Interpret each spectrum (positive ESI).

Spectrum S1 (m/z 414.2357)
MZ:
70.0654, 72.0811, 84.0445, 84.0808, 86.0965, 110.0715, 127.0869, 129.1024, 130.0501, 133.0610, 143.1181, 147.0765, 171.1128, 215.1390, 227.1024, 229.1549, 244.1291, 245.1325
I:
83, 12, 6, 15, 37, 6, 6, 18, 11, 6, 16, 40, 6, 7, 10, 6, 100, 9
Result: Likely formula C18H31N5O6 ([M+H]+, ion C18H32N5O6+). Class: Polypeptides. RT = 1.2 min.
Structure candidates for C18H31N5O6 [M+H]+, most likely first: 0.06 CC(C)CC(NC(=O)CN)C(=O)N1CCCC1C(=O)NC(CCC(N)=O)C(=O)O (in silico); 0.05 CCC(C)C(NC(=O)CN)C(=O)N1CCCC1C(=O)NC(CCC(N)=O)C(=O)O (in silico); 0.89 something else
Fragment ions: 244.1291 C10H18N3O4+; 229.1549 C11H21N2O3+; 227.1024 C10H15N2O4+; 215.1390 C10H19N2O3+; 171.1128 C8H15N2O2+; 147.0765 C5H11N2O3+; 143.1181 C7H15N2O+; 133.0610 C4H9N2O3+; 130.0501 C5H8NO3+; 129.1024 C6H13N2O+; 127.0869 C6H11N2O+; 110.0715 C5H8N3+; 86.0965 C5H12N+; 84.0808 C5H10N+; 84.0445 C4H6NO+; 72.0811 C4H10N+; 70.0654 C4H8N+

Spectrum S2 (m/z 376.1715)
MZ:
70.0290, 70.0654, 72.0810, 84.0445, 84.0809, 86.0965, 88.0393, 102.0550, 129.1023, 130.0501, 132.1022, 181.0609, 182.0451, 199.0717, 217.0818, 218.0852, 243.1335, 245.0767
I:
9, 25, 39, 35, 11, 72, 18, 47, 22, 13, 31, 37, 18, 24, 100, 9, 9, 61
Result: Likely formula C15H25N3O8 ([M+H]+, ion C15H26N3O8+). RT = 1.0 min.
Structure candidates for C15H25N3O8 [M+H]+, most likely first: 0.10 Asp-Glu-Leu, CC(C)CC(NC(=O)C(CCC(=O)O)NC(=O)C(N)CC(=O)O)C(=O)O; 0.07 Asp-Glu-Ile, CCC(C)C(NC(=O)C(CCC(=O)O)NC(=O)C(N)CC(=O)O)C(=O)O; 0.04 Glu-Asp-Ile, CCC(C)C(NC(=O)C(CC(=O)O)NC(=O)C(N)CCC(=O)O)C(=O)O; 0.79 something else
Fragment ions: 245.0767 C9H13N2O6+; 243.1335 C11H19N2O4+; 217.0818 C8H13N2O5+; 199.0717 C8H11N2O4+; 182.0451 C8H8NO4+; 181.0609 C8H9N2O3+; 132.1022 C6H14NO2+; 130.0501 C5H8NO3+; 129.1023 C6H13N2O+; 102.0550 C4H8NO2+; 88.0393 C3H6NO2+; 86.0965 C5H12N+; 84.0809 C5H10N+; 84.0445 C4H6NO+; 72.0810 C4H10N+; 70.0654 C4H8N+; 70.0290 C3H4NO+

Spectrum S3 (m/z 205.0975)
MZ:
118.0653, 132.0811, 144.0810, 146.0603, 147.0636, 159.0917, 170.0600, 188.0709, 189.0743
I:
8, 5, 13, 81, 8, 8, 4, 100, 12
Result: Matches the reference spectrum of Tryptophan. Formula C11H12N2O2, ion [M+H]+, structure NC(Cc1c[nH]c2ccccc12)C(=O)O. Could also be O=C(O)CNCc1c[nH]c2ccccc12. RT = 1.2 min.
Fragment ions: 188.0709 C11H10NO2+ (loss of NH3); 170.0600 C11H8NO+ (loss of H2O + NH3); 159.0917 C10H11N2+ (loss of CH2O2); 146.0603 C9H8NO+ (loss of C2H5NO); 144.0810 C10H10N+ (loss of CH3NO2); 132.0811 C9H10N+ (loss of C2H3NO2); 118.0653 C8H8N+ (loss of C3H5NO2)

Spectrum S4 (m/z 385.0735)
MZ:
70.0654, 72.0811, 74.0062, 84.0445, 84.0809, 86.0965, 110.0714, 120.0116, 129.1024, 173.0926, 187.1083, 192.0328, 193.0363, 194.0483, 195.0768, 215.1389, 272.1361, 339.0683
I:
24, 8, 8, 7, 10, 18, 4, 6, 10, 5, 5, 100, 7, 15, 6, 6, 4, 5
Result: Likely formula C12H20N2O8S2 ([M+H]+, ion C12H21N2O8S2+). Class: Carboxylic acids and derivatives. RT = 1.1 min.
Structure candidates for C12H20N2O8S2 [M+H]+, most likely first: 0.15 CC(O)C(=O)NC(CSSCC(NC(=O)C(C)O)C(=O)O)C(=O)O (in silico); 0.85 something else
Fragment ions: 339.0683 C11H19N2O6S2+ (loss of CH2O2); 215.1389 C10H19N2O3+; 195.0768 C9H11N2O3+; 194.0483 C6H12NO4S+; 192.0328 C6H10NO4S+; 187.1083 C8H15N2O3+; 173.0926 C7H13N2O3+; 129.1024 C6H13N2O+; 120.0116 C3H6NO2S+; 86.0965 C5H12N+; 84.0809 C5H10N+; 84.0445 C4H6NO+; 74.0062 C2H4NS+; 72.0811 C4H10N+; 70.0654 C4H8N+

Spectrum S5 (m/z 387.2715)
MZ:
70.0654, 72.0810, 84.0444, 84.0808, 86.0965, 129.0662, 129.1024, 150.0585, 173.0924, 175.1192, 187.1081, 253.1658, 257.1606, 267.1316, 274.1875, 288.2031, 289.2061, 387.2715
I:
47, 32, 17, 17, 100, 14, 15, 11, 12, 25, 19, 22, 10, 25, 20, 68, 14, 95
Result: Likely formula C17H34N6O4 ([M+H]+, ion C17H35N6O4+). Class: Polypeptides. RT = 1.3 min.
Fragment ions: 387.2715 precursor; 288.2031 C12H26N5O3+ (loss of C5H9NO); 274.1875 C11H24N5O3+; 257.1606 C11H21N4O3+; 253.1658 C12H21N4O2+; 187.1081 C8H15N2O3+; 175.1192 C6H15N4O2+; 173.0924 C7H13N2O3+; 129.1024 C6H13N2O+; 129.0662 C5H9N2O2+; 86.0965 C5H12N+; 84.0808 C5H10N+; 84.0444 C4H6NO+; 72.0810 C4H10N+; 70.0654 C4H8N+

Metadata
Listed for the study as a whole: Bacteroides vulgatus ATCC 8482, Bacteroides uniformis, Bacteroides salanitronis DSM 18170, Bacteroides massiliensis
Acquired on: Q Exactive
Study design: Gut bacterial monocultures were grown in vitro with or without bile acids added to the growth medium. Cultures were sampled at 0 and 72 hours to see how bacteria modify bile acids. Medium-only controls and blanks are included.
Preparation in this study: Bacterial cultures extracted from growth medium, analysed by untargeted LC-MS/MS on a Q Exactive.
This injection: time: 0 h; material: bacterial culture; treatment: bile acids added; strain: G010509575 | Faecalibacterium Prausnitzii ATCC 27768
Data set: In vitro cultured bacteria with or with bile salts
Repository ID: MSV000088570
